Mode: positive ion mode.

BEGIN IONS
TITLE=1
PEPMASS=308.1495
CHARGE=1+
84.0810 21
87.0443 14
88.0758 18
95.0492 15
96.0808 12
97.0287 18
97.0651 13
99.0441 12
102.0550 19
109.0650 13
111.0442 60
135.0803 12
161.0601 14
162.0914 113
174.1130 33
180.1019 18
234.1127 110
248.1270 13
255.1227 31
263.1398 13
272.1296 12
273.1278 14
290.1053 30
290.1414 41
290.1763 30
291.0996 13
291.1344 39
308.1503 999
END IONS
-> The ion is C16H22NO5+. tR 2.5 min.
Assigned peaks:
- m/z 84.0810 C5H10N+
- m/z 87.0443 C4H7O2+
- m/z 88.0758 C4H10NO+
- m/z 95.0492 C6H7O+
- m/z 96.0808 C6H10N+
- m/z 97.0287 C5H5O2+
- m/z 97.0651 C6H9O+
- m/z 99.0441 C5H7O2+
- m/z 102.0550 C4H8NO2+
- m/z 109.0650 C7H9O+ (C9H13NO4 lost)
- m/z 111.0442 C6H7O2+ (C10H15NO3 lost)
- m/z 135.0803 C9H11O+ (C7H11NO4 lost)
- m/z 161.0601 C10H9O2+ (C6H13NO3 lost)
- m/z 162.0914 C10H12NO+ (C6H10O4 lost)
- m/z 174.1130 C8H16NO3+ (C8H6O2 lost)
- m/z 180.1019 C10H14NO2+ (C6H8O3 lost)
- m/z 234.1127 C13H16NO3+ (C3H6O2 lost)
- m/z 255.1227 C13H19O5+ (C3H3N lost)
- m/z 308.1503 precursor

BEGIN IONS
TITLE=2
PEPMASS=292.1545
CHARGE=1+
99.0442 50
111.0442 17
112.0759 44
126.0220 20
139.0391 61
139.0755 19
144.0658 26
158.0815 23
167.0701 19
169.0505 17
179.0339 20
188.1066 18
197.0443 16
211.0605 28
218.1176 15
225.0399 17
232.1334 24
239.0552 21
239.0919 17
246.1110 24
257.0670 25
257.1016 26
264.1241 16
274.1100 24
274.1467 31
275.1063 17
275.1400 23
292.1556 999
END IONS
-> The ion is C16H22NO4+. tR 2.5 min.
Assigned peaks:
- m/z 99.0442 C5H7O2+ (C11H15NO2 lost)
- m/z 111.0442 C6H7O2+ (C10H15NO2 lost)
- m/z 112.0759 C6H10NO+ (C10H12O3 lost)
- m/z 139.0391 C7H7O3+ (C9H15NO lost)
- m/z 139.0755 C8H11O2+ (C8H11NO2 lost)
- m/z 144.0658 C6H10NO3+ (C10H12O lost)
- m/z 158.0815 C7H12NO3+ (C9H10O lost)
- m/z 167.0701 C9H11O3+ (C7H11NO lost)
- m/z 169.0505 C8H9O4+ (C8H13N lost)
- m/z 179.0339 C9H7O4+ (C7H15N lost)
- m/z 188.1066 C12H14NO+ (C4H8O3 lost)
- m/z 218.1176 C13H16NO2+ (C3H6O2 lost)
- m/z 232.1334 C14H18NO2+ (C2H4O2 lost)
- m/z 264.1241 C14H18NO4+ (C2H4 lost)
- m/z 292.1556 precursor

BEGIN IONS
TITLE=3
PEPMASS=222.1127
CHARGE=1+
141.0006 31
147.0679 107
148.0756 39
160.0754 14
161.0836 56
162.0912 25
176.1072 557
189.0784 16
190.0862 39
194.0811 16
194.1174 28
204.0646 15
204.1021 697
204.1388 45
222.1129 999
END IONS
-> C12H16NO3+; most likely C12H15NO3 as [M+H]+. No structure assigned. tR 2.5 min.
Assigned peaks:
- m/z 147.0679 C9H9NO+•
- m/z 148.0756 C9H10NO+ (C3H6O2 lost)
- m/z 176.1072 C11H14NO+ (CH2O2 lost)
- m/z 190.0862 C11H12NO2+ (CH4O lost)
- m/z 194.1174 C11H16NO2+ (CO lost)
- m/z 204.1021 C12H14NO2+ (H2O lost)
- m/z 222.1129 precursor

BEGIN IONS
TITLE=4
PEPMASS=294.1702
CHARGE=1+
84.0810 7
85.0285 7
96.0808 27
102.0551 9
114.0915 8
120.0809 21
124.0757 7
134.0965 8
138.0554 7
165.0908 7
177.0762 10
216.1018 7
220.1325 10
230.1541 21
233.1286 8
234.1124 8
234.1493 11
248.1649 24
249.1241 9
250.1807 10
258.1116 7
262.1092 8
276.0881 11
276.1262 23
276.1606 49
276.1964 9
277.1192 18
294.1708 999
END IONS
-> The ion is C16H24NO4+. tR 2.6 min.
Assigned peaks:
- m/z 84.0810 C5H10N+
- m/z 85.0285 C4H5O2+
- m/z 96.0808 C6H10N+ (C10H14O4 lost)
- m/z 102.0551 C4H8NO2+ (C12H16O2 lost)
- m/z 114.0915 C6H12NO+ (C10H12O3 lost)
- m/z 120.0809 C8H10N+ (C8H14O4 lost)
- m/z 124.0757 C7H10NO+ (C9H14O3 lost)
- m/z 134.0965 C9H12N+ (C7H12O4 lost)
- m/z 138.0554 C7H8NO2+ (C9H16O2 lost)
- m/z 165.0908 C10H13O2+ (C6H11NO2 lost)
- m/z 216.1018 C13H14NO2+ (C3H10O2 lost)
- m/z 220.1325 C13H18NO2+ (C3H6O2 lost)
- m/z 230.1541 C15H20NO+ (CH2O2 + H2O lost)
- m/z 234.1124 C13H16NO3+ (C3H8O lost)
- m/z 234.1493 C14H20NO2+ (C2H4O2 lost)
- m/z 248.1649 C15H22NO2+ (CH2O2 lost)
- m/z 250.1807 C15H24NO2+ (CO2 lost)
- m/z 276.1606 C16H22NO3+ (H2O lost)
- m/z 294.1708 precursor

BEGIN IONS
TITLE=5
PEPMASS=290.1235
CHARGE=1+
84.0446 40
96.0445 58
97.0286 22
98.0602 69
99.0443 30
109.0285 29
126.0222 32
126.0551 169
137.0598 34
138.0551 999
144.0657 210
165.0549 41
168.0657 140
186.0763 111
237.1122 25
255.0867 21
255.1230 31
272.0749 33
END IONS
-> The ion is C12H20NO7+. Class: Organooxygen compounds. tR 2.6 min.
Assigned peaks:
- m/z 84.0446 C4H6NO+
- m/z 96.0445 C5H6NO+ (C7H14O6 lost)
- m/z 98.0602 C5H8NO+ (C7H12O6 lost)
- m/z 126.0551 C6H8NO2+ (C6H12O5 lost)
- m/z 138.0551 C7H8NO2+ (C5H12O5 lost)
- m/z 144.0657 C6H10NO3+ (C6H10O4 lost)
- m/z 165.0549 C9H9O3+ (C3H11NO4 lost)
- m/z 168.0657 C8H10NO3+ (C4H10O4 lost)
- m/z 186.0763 C8H12NO4+ (C4H8O3 lost)

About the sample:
MS platform: Q Exactive
Study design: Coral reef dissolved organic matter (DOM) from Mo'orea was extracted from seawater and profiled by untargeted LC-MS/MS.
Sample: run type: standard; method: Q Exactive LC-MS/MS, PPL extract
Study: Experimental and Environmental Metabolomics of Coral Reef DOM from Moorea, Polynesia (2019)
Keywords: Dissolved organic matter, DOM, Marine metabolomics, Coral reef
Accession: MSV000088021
